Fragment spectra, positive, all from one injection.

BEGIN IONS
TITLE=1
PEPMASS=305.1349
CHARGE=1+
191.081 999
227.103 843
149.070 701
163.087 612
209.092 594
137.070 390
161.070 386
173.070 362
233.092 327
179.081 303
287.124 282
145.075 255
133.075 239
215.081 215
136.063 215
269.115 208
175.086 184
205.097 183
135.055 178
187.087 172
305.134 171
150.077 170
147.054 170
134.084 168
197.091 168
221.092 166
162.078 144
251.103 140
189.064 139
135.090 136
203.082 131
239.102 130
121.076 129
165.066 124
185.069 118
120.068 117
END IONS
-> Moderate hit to Deoxyfructosazine, C(O)(C(O)CO)C(O)c1cnc(CC(O)C(O)CO)cn1; C12H20N2O7 as [M+H]+. The formula is firmer than the structure. RT 0.4 min.
Fragment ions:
m/z 120.068 C7H8N2+•
m/z 121.076 C7H9N2+ (C5H12O7 lost)
m/z 133.075 C8H9N2+ (C4H12O7 lost)
m/z 134.084 C8H10N2+•
m/z 135.055 C7H7N2O+ (C5H14O6 lost)
m/z 136.063 C7H8N2O+•
m/z 137.070 C7H9N2O+ (C5H12O6 lost)
m/z 145.075 C9H9N2+ (C3H12O7 lost)
m/z 147.054 C8H7N2O+ (C4H14O6 lost)
m/z 149.070 C8H9N2O+ (C4H12O6 lost)
m/z 150.077 C5H12NO4+ (C7H9NO3 lost)
m/z 161.070 C9H9N2O+ (C3H12O6 lost)
m/z 162.078 C9H10N2O+•
m/z 163.087 C9H11N2O+ (C3H10O6 lost)
m/z 165.066 C8H9N2O2+ (C4H12O5 lost)
m/z 173.070 C10H9N2O+ (C2H12O6 lost)
m/z 175.086 C10H11N2O+ (C2H10O6 lost)
m/z 179.081 C9H11N2O2+ (C3H10O5 lost)
m/z 187.087 C11H11N2O+ (CH10O6 lost)
m/z 191.081 C10H11N2O2+ (C2H10O5 lost)
m/z 209.092 C10H13N2O3+ (C2H8O4 lost)
m/z 227.103 C10H15N2O4+ (C2H6O3 lost)
m/z 233.092 C12H13N2O3+ (H8O4 lost)
m/z 239.102 C11H15N2O4+ (CH6O3 lost)
m/z 269.115 C12H17N2O5+ (2 H2O lost)
m/z 287.124 C12H19N2O6+ (H2O lost)
m/z 305.134 precursor

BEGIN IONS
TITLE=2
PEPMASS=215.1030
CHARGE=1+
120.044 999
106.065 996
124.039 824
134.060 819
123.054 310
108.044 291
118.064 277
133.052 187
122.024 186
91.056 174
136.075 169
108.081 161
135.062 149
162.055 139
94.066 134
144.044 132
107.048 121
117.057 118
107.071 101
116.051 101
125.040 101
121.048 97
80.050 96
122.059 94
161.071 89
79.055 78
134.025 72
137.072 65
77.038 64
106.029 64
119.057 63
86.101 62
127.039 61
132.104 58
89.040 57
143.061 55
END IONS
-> C9H15N2O4+; most likely C9H14N2O4 as [M+H]+. No structure assigned. Confidence 0.99. RT 0.5 min.
Fragment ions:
m/z 77.038 C6H5+ (C3H10N2O4 lost)
m/z 79.055 C6H7+ (C3H8N2O4 lost)
m/z 80.050 C5H6N+ (C4H9NO4 lost)
m/z 94.066 C6H8N+ (C3H7NO4 lost)
m/z 106.029 C6H4NO+ (C3H11NO3 lost)
m/z 106.065 C7H8N+ (C2H7NO4 lost)
m/z 107.048 C7H7O+ (C2H8N2O3 lost)
m/z 108.044 C6H6NO+ (C3H9NO3 lost)
m/z 108.081 C7H10N+ (C2H5NO4 lost)
m/z 116.051 C8H6N+ (CH9NO4 lost)
m/z 117.057 C8H7N+•
m/z 118.064 C8H8N+ (CH7NO4 lost)
m/z 120.044 C7H6NO+ (C2H9NO3 lost)
m/z 122.024 C6H4NO2+ (C3H11NO2 lost)
m/z 122.059 C7H8NO+ (C2H7NO3 lost)
m/z 123.054 C6H7N2O+ (C3H8O3 lost)
m/z 124.039 C6H6NO2+ (C3H9NO2 lost)
m/z 127.039 C6H7O3+ (C3H8N2O lost)
m/z 133.052 C8H7NO+•
m/z 134.060 C8H8NO+ (CH7NO3 lost)
m/z 136.075 C8H10NO+ (CH5NO3 lost)
m/z 137.072 C7H9N2O+ (C2H6O3 lost)
m/z 143.061 C9H7N2+ (H8O4 lost)
m/z 144.044 C9H6NO+ (H9NO3 lost)
m/z 161.071 C9H9N2O+ (3 H2O lost)
m/z 162.055 C9H8NO2+ (2 H2O + NH3 lost)

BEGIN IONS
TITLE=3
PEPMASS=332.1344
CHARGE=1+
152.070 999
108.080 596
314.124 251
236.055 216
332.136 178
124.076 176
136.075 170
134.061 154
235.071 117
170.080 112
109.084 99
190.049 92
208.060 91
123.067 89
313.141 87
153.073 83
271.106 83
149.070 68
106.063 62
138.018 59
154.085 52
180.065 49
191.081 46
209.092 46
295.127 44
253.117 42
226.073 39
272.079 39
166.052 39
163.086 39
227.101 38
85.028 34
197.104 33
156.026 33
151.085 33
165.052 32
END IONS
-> C14H22NO8+; most likely C14H21NO8 as [M+H]+. No structure assigned. Confidence 0.99. RT 0.6 min.
Fragment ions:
m/z 108.080 C7H10N+
m/z 124.076 C7H10NO+
m/z 134.061 C8H8NO+ (C6H14O7 lost)
m/z 136.075 C8H10NO+ (C6H12O7 lost)
m/z 138.018 C6H4NO3+ (C8H18O5 lost)
m/z 152.070 C8H10NO2+ (C6H12O6 lost)
m/z 154.085 C8H12NO2+ (C6H10O6 lost)
m/z 170.080 C8H12NO3+ (C6H10O5 lost)
m/z 180.065 C9H10NO3+ (C5H12O5 lost)
m/z 236.055 C11H10NO5+ (C3H12O3 lost)
m/z 314.124 C14H20NO7+ (H2O lost)
m/z 332.136 precursor
Chance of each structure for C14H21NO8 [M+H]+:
Cc1ncc(COCC2OC(O)C(O)C(O)C2O)c(CO)c1O: 0.07
Pyridoxine + O-Hex, Cc1ncc(COC2OC(CO)C(O)C(O)C2O)c(CO)c1O: 0.04
something else: 0.89

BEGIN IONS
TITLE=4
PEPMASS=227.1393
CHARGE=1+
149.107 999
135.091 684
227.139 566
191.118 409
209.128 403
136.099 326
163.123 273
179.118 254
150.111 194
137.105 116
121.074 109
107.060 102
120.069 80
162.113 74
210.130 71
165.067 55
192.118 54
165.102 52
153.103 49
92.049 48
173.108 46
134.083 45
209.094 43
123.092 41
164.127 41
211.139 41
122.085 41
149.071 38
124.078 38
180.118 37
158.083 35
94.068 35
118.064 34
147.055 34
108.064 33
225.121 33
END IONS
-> C11H19N2O3+; most likely C11H18N2O3 as [M+H]+. No structure assigned. Confidence 0.98. RT 0.7 min.
Fragment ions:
m/z 92.049 C6H6N+ (C5H13NO3 lost)
m/z 107.060 C6H7N2+ (C5H12O3 lost)
m/z 123.092 C7H11N2+ (C4H8O3 lost)
m/z 135.091 C8H11N2+ (C3H8O3 lost)
m/z 136.099 C8H12N2+•
m/z 149.107 C9H13N2+ (C2H6O3 lost)
m/z 153.103 C8H13N2O+ (C3H6O2 lost)
m/z 162.113 C7H16NO3+ (C4H3N lost)
m/z 163.123 C10H15N2+ (CH2O2 + H2O lost)
m/z 165.067 C8H9N2O2+ (C3H10O lost)
m/z 165.102 C9H13N2O+ (C2H6O2 lost)
m/z 173.108 C11H13N2+ (3 H2O lost)
m/z 179.118 C10H15N2O+ (CH4O2 lost)
m/z 191.118 C11H15N2O+ (2 H2O lost)
m/z 209.128 C11H17N2O2+ (H2O lost)
m/z 227.139 precursor

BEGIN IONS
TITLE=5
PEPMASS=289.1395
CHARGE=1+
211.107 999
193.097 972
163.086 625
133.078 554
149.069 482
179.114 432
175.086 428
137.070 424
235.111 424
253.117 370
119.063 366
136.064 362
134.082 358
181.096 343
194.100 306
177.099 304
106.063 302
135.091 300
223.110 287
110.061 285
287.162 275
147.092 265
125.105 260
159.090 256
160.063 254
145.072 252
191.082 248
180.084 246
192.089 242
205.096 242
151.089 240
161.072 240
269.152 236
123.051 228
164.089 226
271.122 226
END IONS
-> C12H21N2O6+; most likely C12H20N2O6 as [M+H]+. No structure assigned. Likely class: Diazines. Confidence 0.94. RT 0.7 min.
Fragment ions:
m/z 135.091 C8H11N2+ (C4H10O6 lost)
m/z 137.070 C7H9N2O+ (C5H12O5 lost)
m/z 147.092 C9H11N2+ (C3H10O6 lost)
m/z 160.063 C9H8N2O+•
m/z 161.072 C9H9N2O+ (C3H12O5 lost)
m/z 163.086 C9H11N2O+ (C3H10O5 lost)
m/z 175.086 C10H11N2O+ (C2H10O5 lost)
m/z 181.096 C9H13N2O2+ (C3H8O4 lost)
m/z 191.082 C10H11N2O2+ (C2H10O4 lost)
m/z 192.089 C10H12N2O2+•
m/z 193.097 C10H13N2O2+ (C2H8O4 lost)
m/z 205.096 C11H13N2O2+ (CH8O4 lost)
m/z 211.107 C10H15N2O3+ (C2H6O3 lost)
m/z 253.117 C12H17N2O4+ (2 H2O lost)

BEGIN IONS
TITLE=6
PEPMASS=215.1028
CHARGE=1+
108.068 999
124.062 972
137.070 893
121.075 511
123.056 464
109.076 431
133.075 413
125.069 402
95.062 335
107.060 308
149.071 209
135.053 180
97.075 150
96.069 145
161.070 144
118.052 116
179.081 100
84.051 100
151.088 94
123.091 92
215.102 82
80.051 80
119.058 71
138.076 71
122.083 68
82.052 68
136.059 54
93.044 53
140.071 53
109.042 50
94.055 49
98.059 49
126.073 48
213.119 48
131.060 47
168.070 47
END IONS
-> C9H15N2O4+; most likely C9H14N2O4 as [M+H]+. No structure assigned. Likely class: Diazines. Confidence 0.99. RT 0.8 min.
Fragment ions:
m/z 93.044 C5H5N2+ (C4H10O4 lost)
m/z 97.075 C5H9N2+ (C4H6O4 lost)
m/z 98.059 C5H8NO+ (C4H7NO3 lost)
m/z 107.060 C6H7N2+ (C3H8O4 lost)
m/z 108.068 C6H8N2+•
m/z 109.076 C6H9N2+ (C3H6O4 lost)
m/z 118.052 C7H6N2+•
m/z 121.075 C7H9N2+ (C2H6O4 lost)
m/z 123.091 C7H11N2+ (C2H4O4 lost)
m/z 124.062 C6H8N2O+•
m/z 131.060 C8H7N2+ (CH8O4 lost)
m/z 137.070 C7H9N2O+ (C2H6O3 lost)
m/z 140.071 C7H10NO2+ (C2H5NO2 lost)
m/z 149.071 C8H9N2O+ (CH6O3 lost)
m/z 161.070 C9H9N2O+ (3 H2O lost)
m/z 179.081 C9H11N2O2+ (2 H2O lost)
m/z 215.102 precursor
Chance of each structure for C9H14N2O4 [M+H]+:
1-(6-methylpyrazin-2-yl)butane-1,2,3,4-tetrol, Cc1cncc(C(O)C(O)C(O)CO)n1: 0.21
1-(5-methylpyrazin-2-yl)butane-1,2,3,4-tetrol, Cc1cnc(C(O)C(O)C(O)CO)cn1: 0.11
something else: 0.68

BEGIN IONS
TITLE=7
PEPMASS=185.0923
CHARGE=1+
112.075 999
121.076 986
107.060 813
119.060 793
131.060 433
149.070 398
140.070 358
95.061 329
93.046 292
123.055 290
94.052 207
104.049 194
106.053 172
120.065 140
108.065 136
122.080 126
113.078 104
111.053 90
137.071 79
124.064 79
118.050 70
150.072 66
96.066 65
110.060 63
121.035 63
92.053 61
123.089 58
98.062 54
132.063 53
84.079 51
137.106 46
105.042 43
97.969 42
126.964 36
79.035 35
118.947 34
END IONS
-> C8H13N2O3+; most likely C8H12N2O3 as [M+H]+. No structure assigned. Likely class: Diazines. Confidence 0.97. RT 0.8 min.
Fragment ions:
m/z 94.052 C5H6N2+•
m/z 95.061 C5H7N2+ (C3H6O3 lost)
m/z 104.049 C7H6N+ (CH7NO3 lost)
m/z 106.053 C6H6N2+•
m/z 107.060 C6H7N2+ (C2H6O3 lost)
m/z 110.060 C6H8NO+ (C2H5NO2 lost)
m/z 112.075 C6H10NO+ (C2H3NO2 lost)
m/z 118.050 C4H8NO3+ (C4H5N lost)
m/z 119.060 C7H7N2+ (CH6O3 lost)
m/z 121.076 C7H9N2+ (CH2O2 + H2O lost)
m/z 123.055 C6H7N2O+ (C2H6O2 lost)
m/z 131.060 C8H7N2+ (3 H2O lost)
m/z 137.071 C7H9N2O+ (CH4O2 lost)
m/z 140.070 C7H10NO2+ (CH3NO lost)
m/z 149.070 C8H9N2O+ (2 H2O lost)
Chance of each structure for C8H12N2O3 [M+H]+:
4-pyrazin-2-ylbutane-1,2,3-triol, OCC(O)C(O)Cc1cnccn1: 0.49
3-[3-(hydroxymethyl)pyrazin-2-yl]propane-1,2-diol, OCc1nccnc1CC(O)CO: 0.04
something else: 0.47

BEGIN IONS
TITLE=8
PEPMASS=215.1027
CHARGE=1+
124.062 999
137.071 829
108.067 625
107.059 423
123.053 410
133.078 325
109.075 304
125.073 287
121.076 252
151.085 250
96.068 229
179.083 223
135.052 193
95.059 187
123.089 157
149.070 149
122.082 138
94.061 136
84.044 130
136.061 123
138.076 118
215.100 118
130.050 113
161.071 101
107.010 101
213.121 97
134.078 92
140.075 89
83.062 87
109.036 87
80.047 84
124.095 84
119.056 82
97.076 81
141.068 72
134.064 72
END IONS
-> C9H15N2O4+; most likely C9H14N2O4 as [M+H]+. No structure assigned. Likely class: Diazines. Confidence 0.97. RT 0.8 min.
Fragment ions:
m/z 84.044 C4H6NO+ (C5H9NO3 lost)
m/z 95.059 C5H7N2+ (C4H8O4 lost)
m/z 97.076 C5H9N2+ (C4H6O4 lost)
m/z 107.059 C6H7N2+ (C3H8O4 lost)
m/z 108.067 C6H8N2+•
m/z 109.075 C6H9N2+ (C3H6O4 lost)
m/z 121.076 C7H9N2+ (C2H6O4 lost)
m/z 122.082 C4H12NO3+ (C5H3NO lost)
m/z 124.062 C6H8N2O+•
m/z 130.050 C5H8NO3+ (C4H7NO lost)
m/z 136.061 C4H10NO4+ (C5H5N lost)
m/z 137.071 C7H9N2O+ (C2H6O3 lost)
m/z 149.070 C8H9N2O+ (CH6O3 lost)
m/z 151.085 C8H11N2O+ (CH2O2 + H2O lost)
m/z 161.071 C9H9N2O+ (3 H2O lost)
m/z 179.083 C9H11N2O2+ (2 H2O lost)
Chance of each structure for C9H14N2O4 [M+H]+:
1-(6-methylpyrazin-2-yl)butane-1,2,3,4-tetrol, Cc1cncc(C(O)C(O)C(O)CO)n1: 0.20
1-(5-methylpyrazin-2-yl)butane-1,2,3,4-tetrol, Cc1cnc(C(O)C(O)C(O)CO)cn1: 0.11
something else: 0.69

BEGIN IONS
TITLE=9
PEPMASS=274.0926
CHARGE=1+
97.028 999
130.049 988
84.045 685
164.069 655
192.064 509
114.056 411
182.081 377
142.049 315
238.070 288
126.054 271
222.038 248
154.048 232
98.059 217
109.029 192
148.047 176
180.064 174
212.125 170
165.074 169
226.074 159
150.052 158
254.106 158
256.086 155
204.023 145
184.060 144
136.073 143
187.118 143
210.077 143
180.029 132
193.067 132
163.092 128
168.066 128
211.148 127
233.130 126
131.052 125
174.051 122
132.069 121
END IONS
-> C11H16NO7+; most likely C11H15NO7 as [M+H]+. No structure assigned. Confidence 0.71. RT 0.8 min.
Fragment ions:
m/z 84.045 C4H6NO+ (C7H10O6 lost)
m/z 97.028 C5H5O2+ (C6H11NO5 lost)
m/z 98.059 C5H8NO+ (C6H8O6 lost)
m/z 109.029 C6H5O2+ (C5H11NO5 lost)
m/z 114.056 C5H8NO2+ (C6H8O5 lost)
m/z 126.054 C6H8NO2+ (C5H8O5 lost)
m/z 130.049 C5H8NO3+ (C6H8O4 lost)
m/z 142.049 C6H8NO3+ (C5H8O4 lost)
m/z 164.069 C9H10NO2+ (C2H6O5 lost)
m/z 168.066 C8H10NO3+ (C3H6O4 lost)
m/z 180.029 C8H6NO4+ (C3H10O3 lost)
m/z 182.081 C9H12NO3+ (C2H4O4 lost)
m/z 184.060 C8H10NO4+ (C3H6O3 lost)
m/z 192.064 C10H10NO3+ (CH6O4 lost)
m/z 210.077 C10H12NO4+ (CH2O2 + H2O lost)
m/z 222.038 C10H8NO5+ (CH8O2 lost)
m/z 238.070 C11H12NO5+ (2 H2O lost)
Chance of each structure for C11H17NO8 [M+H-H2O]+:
O=C(O)C1CCC(=O)N1CC1(O)OCC(O)C(O)C1O: 0.08
N-Fructosyl pyroglutamate, O=C(O)C1CCC(=O)N1CC1(O)OC(CO)C(O)C1O: 0.07
something else: 0.85

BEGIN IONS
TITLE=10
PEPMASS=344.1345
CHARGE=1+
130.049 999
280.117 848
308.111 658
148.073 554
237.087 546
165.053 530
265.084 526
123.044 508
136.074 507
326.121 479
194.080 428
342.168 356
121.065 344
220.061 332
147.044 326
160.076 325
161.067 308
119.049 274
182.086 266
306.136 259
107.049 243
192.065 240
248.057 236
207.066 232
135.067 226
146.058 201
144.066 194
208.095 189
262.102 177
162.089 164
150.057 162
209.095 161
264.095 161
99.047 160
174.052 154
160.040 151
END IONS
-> C15H22NO8+; most likely C15H21NO8 as [M+H]+. No structure assigned. Confidence 0.97. RT 0.8 min.
Fragment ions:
m/z 107.049 C7H7O+
m/z 119.049 C8H7O+
m/z 121.065 C8H9O+
m/z 123.044 C7H7O2+
m/z 130.049 C5H8NO3+
m/z 135.067 C8H9NO+•
m/z 136.074 C8H10NO+
m/z 144.066 C6H10NO3+
m/z 147.044 C9H7O2+ (C6H15NO6 lost)
m/z 160.040 C9H6NO2+ (C6H16O6 lost)
m/z 160.076 C10H10NO+ (C5H12O7 lost)
m/z 192.065 C10H10NO3+ (C5H12O5 lost)
m/z 194.080 C10H12NO3+ (C5H10O5 lost)
m/z 207.066 C11H11O4+ (C4H11NO4 lost)
m/z 208.095 C11H14NO3+ (C4H8O5 lost)
m/z 248.057 C12H10NO5+ (C3H12O3 lost)
m/z 280.117 C14H18NO5+ (CH2O2 + H2O lost)
m/z 308.111 C15H18NO6+ (2 H2O lost)

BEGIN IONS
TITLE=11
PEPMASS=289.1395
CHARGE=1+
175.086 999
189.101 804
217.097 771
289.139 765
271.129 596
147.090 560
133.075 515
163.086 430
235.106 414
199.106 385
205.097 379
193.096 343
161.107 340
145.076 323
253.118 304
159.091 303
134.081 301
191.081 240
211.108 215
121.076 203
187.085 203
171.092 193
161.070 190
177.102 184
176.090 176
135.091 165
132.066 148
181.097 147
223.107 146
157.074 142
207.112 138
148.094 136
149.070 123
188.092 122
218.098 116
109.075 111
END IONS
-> C12H21N2O6+; most likely C12H20N2O6 as [M+H]+. No structure assigned. Likely class: Diazines. Confidence 1.00. RT 0.8 min.
Fragment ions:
m/z 121.076 C7H9N2+ (C5H12O6 lost)
m/z 132.066 C5H10NO3+ (C7H11NO3 lost)
m/z 133.075 C8H9N2+ (C4H12O6 lost)
m/z 134.081 C5H12NO3+ (C7H9NO3 lost)
m/z 135.091 C8H11N2+ (C4H10O6 lost)
m/z 145.076 C9H9N2+ (C3H12O6 lost)
m/z 149.070 C8H9N2O+ (C4H12O5 lost)
m/z 159.091 C10H11N2+ (C2H10O6 lost)
m/z 161.070 C9H9N2O+ (C3H12O5 lost)
m/z 161.107 C10H13N2+ (C2H8O6 lost)
m/z 163.086 C9H11N2O+ (C3H10O5 lost)
m/z 171.092 C11H11N2+ (CH10O6 lost)
m/z 175.086 C10H11N2O+ (C2H10O5 lost)
m/z 177.102 C10H13N2O+ (C2H8O5 lost)
m/z 181.097 C9H13N2O2+ (C3H8O4 lost)
m/z 187.085 C11H11N2O+ (CH10O5 lost)
m/z 188.092 C8H14NO4+ (C4H7NO2 lost)
m/z 189.101 C11H13N2O+ (CH8O5 lost)
m/z 191.081 C10H11N2O2+ (C2H10O4 lost)
m/z 193.096 C10H13N2O2+ (C2H8O4 lost)
m/z 199.106 C9H15N2O3+ (C3H6O3 lost)
m/z 205.097 C11H13N2O2+ (CH8O4 lost)
m/z 207.112 C11H15N2O2+ (CH6O4 lost)
m/z 211.108 C10H15N2O3+ (C2H6O3 lost)
m/z 217.097 C12H13N2O2+ (H8O4 lost)
m/z 223.107 C11H15N2O3+ (CH6O3 lost)
m/z 235.106 C12H15N2O3+ (3 H2O lost)
m/z 253.118 C12H17N2O4+ (2 H2O lost)
m/z 271.129 C12H19N2O5+ (H2O lost)
m/z 289.139 precursor
Chance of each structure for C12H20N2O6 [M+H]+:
4-[6-(2,3,4-trihydroxybutyl)pyrazin-2-yl]butane-1,2,3-triol, OCC(O)C(O)Cc1cncc(CC(O)C(O)CO)n1: 0.09
4-[5-(2,3,4-trihydroxybutyl)pyrazin-2-yl]butane-1,2,3-triol, OCC(O)C(O)Cc1cnc(CC(O)C(O)CO)cn1 (in silico): 0.06
something else: 0.85

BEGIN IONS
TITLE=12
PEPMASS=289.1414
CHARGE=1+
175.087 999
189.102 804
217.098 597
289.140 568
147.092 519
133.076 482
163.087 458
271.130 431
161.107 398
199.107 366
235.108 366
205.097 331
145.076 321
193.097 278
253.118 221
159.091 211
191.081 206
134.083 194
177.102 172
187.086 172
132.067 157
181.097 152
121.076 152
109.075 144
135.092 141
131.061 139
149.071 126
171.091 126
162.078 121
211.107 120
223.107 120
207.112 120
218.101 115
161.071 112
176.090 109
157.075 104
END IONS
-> C12H21N2O6+; most likely C12H20N2O6 as [M+H]+. No structure assigned. Likely class: Diazines. Confidence 1.00. RT 0.9 min.
Fragment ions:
m/z 109.075 C6H9N2+ (C6H12O6 lost)
m/z 121.076 C7H9N2+ (C5H12O6 lost)
m/z 131.061 C8H7N2+ (C4H14O6 lost)
m/z 132.067 C8H8N2+•
m/z 133.076 C8H9N2+ (C4H12O6 lost)
m/z 134.083 C8H10N2+•
m/z 135.092 C8H11N2+ (C4H10O6 lost)
m/z 145.076 C9H9N2+ (C3H12O6 lost)
m/z 147.092 C9H11N2+ (C3H10O6 lost)
m/z 149.071 C8H9N2O+ (C4H12O5 lost)
m/z 157.075 C10H9N2+ (C2H12O6 lost)
m/z 159.091 C10H11N2+ (C2H10O6 lost)
m/z 161.071 C9H9N2O+ (C3H12O5 lost)
m/z 161.107 C10H13N2+ (C2H8O6 lost)
m/z 162.078 C9H10N2O+•
m/z 163.087 C9H11N2O+ (C3H10O5 lost)
m/z 171.091 C11H11N2+ (CH10O6 lost)
m/z 175.087 C10H11N2O+ (C2H10O5 lost)
m/z 177.102 C10H13N2O+ (C2H8O5 lost)
m/z 181.097 C9H13N2O2+ (C3H8O4 lost)
m/z 187.086 C11H11N2O+ (CH10O5 lost)
m/z 189.102 C11H13N2O+ (CH8O5 lost)
m/z 191.081 C10H11N2O2+ (C2H10O4 lost)
m/z 193.097 C10H13N2O2+ (C2H8O4 lost)
m/z 199.107 C9H15N2O3+ (C3H6O3 lost)
m/z 205.097 C11H13N2O2+ (CH8O4 lost)
m/z 207.112 C11H15N2O2+ (CH6O4 lost)
m/z 211.107 C10H15N2O3+ (C2H6O3 lost)
m/z 217.098 C12H13N2O2+ (H8O4 lost)
m/z 223.107 C11H15N2O3+ (CH6O3 lost)
m/z 235.108 C12H15N2O3+ (3 H2O lost)
m/z 253.118 C12H17N2O4+ (2 H2O lost)
m/z 271.130 C12H19N2O5+ (H2O lost)
m/z 289.140 precursor
Chance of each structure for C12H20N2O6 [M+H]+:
4-[6-(2,3,4-trihydroxybutyl)pyrazin-2-yl]butane-1,2,3-triol, OCC(O)C(O)Cc1cncc(CC(O)C(O)CO)n1: 0.09
4-[5-(2,3,4-trihydroxybutyl)pyrazin-2-yl]butane-1,2,3-triol, OCC(O)C(O)Cc1cnc(CC(O)C(O)CO)cn1 (in silico): 0.06
something else: 0.85

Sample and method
Source: Solanum tuberosum
Acquired on: maXis Impact
Strain: All Blue
Flesh color: Purple
Material: potato tuber
Treatment: Chips
Method: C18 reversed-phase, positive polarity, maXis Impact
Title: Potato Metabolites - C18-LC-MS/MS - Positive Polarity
Tags: Potato metabolites
Repository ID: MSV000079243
